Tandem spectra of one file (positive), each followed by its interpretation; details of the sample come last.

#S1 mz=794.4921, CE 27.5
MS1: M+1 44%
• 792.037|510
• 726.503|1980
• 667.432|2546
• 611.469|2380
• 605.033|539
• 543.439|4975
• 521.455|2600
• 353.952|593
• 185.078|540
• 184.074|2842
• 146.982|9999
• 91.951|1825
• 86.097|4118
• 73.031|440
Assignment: No annotation. Elutes at 7.3 min.

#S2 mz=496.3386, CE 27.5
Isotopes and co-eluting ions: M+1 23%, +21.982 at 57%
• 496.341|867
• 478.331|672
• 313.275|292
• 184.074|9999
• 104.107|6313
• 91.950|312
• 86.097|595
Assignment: Fragments are those of a lysophosphatidylcholine. Mass fits LPC 16:0, C24H50NO7P, as [M+H]+. Elutes at 4.8 min.

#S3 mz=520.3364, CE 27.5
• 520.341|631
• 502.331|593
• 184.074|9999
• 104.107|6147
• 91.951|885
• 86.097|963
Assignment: LPC 18:2, C26H50NO7P, [M+H]+ (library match). Compound class: lysophosphatidylcholine. Elutes at 4.1 min.

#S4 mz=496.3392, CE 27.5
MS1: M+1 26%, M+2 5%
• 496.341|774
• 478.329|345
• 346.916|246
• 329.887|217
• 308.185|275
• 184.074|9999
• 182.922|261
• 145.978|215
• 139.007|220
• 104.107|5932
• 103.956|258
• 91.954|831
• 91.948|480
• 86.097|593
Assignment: Fragments are those of a lysophosphatidylcholine. Mass fits LPC 16:0, C24H50NO7P, as [M+H]+. The spectrum gives chain length, not branching or attachment site. Elutes at 5.2 min.

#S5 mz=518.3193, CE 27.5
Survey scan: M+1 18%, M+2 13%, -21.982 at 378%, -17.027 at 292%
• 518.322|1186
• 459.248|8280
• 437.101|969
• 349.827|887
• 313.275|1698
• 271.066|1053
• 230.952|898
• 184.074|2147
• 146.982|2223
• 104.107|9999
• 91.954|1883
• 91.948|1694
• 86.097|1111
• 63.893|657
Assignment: Level 3: C24H50NO7P | [M+Na]+ | LPC 16:0 or isomer. Branching and the place of the chain on the backbone are not determined. Belongs to lysophosphatidylcholine. Elutes at 4.4 min.

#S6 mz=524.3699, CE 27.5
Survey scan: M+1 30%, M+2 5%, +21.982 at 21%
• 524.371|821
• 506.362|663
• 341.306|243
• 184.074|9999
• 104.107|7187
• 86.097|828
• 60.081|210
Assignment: lysophosphatidylcholine; LPC 18:0; C26H54NO7P; [M+H]+. Elutes at 4.9 min.

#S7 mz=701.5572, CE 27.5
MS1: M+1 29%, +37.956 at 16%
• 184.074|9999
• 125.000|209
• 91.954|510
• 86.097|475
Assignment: Lipid: SM 34:2;O2 (C39H77N2O6P, [M+H]+). Elutes at 8.0 min.

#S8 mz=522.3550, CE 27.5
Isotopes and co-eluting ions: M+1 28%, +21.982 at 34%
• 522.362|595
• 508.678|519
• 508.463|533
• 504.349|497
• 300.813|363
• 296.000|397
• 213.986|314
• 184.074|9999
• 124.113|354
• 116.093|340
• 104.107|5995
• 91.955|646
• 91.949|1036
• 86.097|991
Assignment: LPC 18:1, C26H52NO7P, [M+H]+; lysophosphatidylcholine by its class-specific fragments. Elutes at 5.3 min.

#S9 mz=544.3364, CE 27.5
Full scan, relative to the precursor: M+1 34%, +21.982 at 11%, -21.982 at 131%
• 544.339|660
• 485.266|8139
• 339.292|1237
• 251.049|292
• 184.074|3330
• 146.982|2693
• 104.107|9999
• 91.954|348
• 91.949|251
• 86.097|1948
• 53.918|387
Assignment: Lipid LPC 18:1 (C26H52NO7P, [M+Na]+), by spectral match. Belongs to lysophosphatidylcholine. Elutes at 4.8 min.

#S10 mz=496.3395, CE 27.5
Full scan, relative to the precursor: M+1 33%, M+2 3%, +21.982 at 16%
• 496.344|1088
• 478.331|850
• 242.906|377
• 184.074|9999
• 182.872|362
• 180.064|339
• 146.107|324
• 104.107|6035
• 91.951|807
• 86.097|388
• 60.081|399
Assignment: Lipid: LPC 16:0 (C24H50NO7P, [M+H]+). The spectrum gives chain length, not branching or attachment site. Elutes at 5.6 min.

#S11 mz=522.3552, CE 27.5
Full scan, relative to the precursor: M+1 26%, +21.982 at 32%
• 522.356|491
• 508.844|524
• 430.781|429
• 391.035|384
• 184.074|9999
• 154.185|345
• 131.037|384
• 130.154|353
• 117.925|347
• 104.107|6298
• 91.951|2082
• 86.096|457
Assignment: lysophosphatidylcholine; LPC 18:1; C26H52NO7P; [M+H]+. Double-bond position and branching are not determined. Elutes at 5.7 min.

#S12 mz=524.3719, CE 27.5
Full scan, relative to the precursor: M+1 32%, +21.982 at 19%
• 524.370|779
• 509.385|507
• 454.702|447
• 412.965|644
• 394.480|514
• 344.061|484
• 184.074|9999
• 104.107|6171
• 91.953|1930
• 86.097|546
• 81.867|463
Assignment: Fragments are those of a lysophosphatidylcholine. Mass fits LPC 18:0, C26H54NO7P, as [M+H]+. Branching and the place of the chain on the backbone are not determined. Elutes at 6.9 min.

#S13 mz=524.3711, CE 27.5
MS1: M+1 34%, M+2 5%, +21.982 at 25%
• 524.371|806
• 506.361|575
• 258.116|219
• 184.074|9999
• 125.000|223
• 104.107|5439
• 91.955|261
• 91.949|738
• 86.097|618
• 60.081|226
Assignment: Lipid: LPC 18:0 (C26H54NO7P, [M+H]+). Branching and the place of the chain on the backbone are not determined. Elutes at 5.6 min.

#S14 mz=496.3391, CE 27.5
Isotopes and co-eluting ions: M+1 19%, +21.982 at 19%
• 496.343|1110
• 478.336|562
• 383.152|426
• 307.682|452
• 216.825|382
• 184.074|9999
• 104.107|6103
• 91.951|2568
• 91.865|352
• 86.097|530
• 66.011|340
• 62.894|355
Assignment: Fragments are those of a lysophosphatidylcholine. Mass fits LPC 16:0, C24H50NO7P, as [M+H]+. Branching and the place of the chain on the backbone are not determined. Elutes at 6.0 min.

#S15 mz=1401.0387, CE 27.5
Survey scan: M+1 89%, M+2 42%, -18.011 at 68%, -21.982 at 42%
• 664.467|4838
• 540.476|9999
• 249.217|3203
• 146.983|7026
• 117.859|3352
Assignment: Not annotated. Elutes at 7.3 min.

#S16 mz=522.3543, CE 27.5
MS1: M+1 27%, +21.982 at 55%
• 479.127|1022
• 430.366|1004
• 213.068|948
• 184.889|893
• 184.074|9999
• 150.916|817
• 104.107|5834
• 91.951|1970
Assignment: Level 3: LPC 18:1 | C26H52NO7P | [M+H]+. Elutes at 7.1 min.

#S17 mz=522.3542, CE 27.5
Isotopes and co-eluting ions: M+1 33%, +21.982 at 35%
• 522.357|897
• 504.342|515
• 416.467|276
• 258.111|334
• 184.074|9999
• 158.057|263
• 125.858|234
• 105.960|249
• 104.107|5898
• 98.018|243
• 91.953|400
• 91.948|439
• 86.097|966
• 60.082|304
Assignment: Level 3: LPC 18:1 | C26H52NO7P | [M+H]+. The chain is known only by its carbons and double bonds. Elutes at 4.9 min.

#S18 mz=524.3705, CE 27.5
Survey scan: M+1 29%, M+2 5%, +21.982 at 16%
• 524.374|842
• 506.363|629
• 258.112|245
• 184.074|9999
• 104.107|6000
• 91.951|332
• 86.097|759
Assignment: [M+H]+ of LPC 18:0, C26H54NO7P (rule-based lipid annotation). Elutes at 5.3 min.

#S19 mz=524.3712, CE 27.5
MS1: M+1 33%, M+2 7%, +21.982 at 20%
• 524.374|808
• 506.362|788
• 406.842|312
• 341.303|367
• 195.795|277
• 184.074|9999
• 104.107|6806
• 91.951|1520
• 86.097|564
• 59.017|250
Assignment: Fragments are those of a lysophosphatidylcholine. Mass fits LPC 18:0, C26H54NO7P, as [M+H]+. Branching and the place of the chain on the backbone are not determined. Elutes at 6.0 min.

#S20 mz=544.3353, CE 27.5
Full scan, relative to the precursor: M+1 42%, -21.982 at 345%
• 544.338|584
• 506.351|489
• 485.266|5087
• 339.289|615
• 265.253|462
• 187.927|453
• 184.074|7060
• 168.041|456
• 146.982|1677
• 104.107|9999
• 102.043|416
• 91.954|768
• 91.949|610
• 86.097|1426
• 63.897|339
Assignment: Likely formula C26H52NO7P ([M+Na]+, ion C26H52NNaO7P+). Likely class: Glycerophospholipids. Estimated probability 0.95. Elutes at 4.3 min.

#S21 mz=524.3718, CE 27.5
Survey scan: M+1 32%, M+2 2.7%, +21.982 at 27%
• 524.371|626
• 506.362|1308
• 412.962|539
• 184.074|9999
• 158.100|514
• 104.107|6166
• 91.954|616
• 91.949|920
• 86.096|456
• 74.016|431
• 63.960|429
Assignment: LPC 18:0, C26H54NO7P, [M+H]+; lysophosphatidylcholine by its class-specific fragments. The spectrum gives chain length, not branching or attachment site. Elutes at 6.5 min.

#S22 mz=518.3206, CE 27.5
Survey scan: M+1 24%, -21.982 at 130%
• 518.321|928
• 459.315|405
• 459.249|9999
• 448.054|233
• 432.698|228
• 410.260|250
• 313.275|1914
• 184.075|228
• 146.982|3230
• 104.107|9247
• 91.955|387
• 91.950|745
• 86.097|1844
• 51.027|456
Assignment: C24H50NO7P, seen as [M+Na]+: LPC 16:0. Branching and the place of the chain on the backbone are not determined. Class: lysophosphatidylcholine. Elutes at 4.8 min.

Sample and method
Organism or sample type: Mus musculus
MS platform: Thermo Q Exactive Orbitrap
Material: blood plasma
Medium: linoleic acid-enriched diet
Treatment: dimethyl fumarate
Sample: diet: LA; sample source: Plasma; chromatography: Reversed phase; Thermo Acclaim C30 (150 x 2.1mm,3um)
Study: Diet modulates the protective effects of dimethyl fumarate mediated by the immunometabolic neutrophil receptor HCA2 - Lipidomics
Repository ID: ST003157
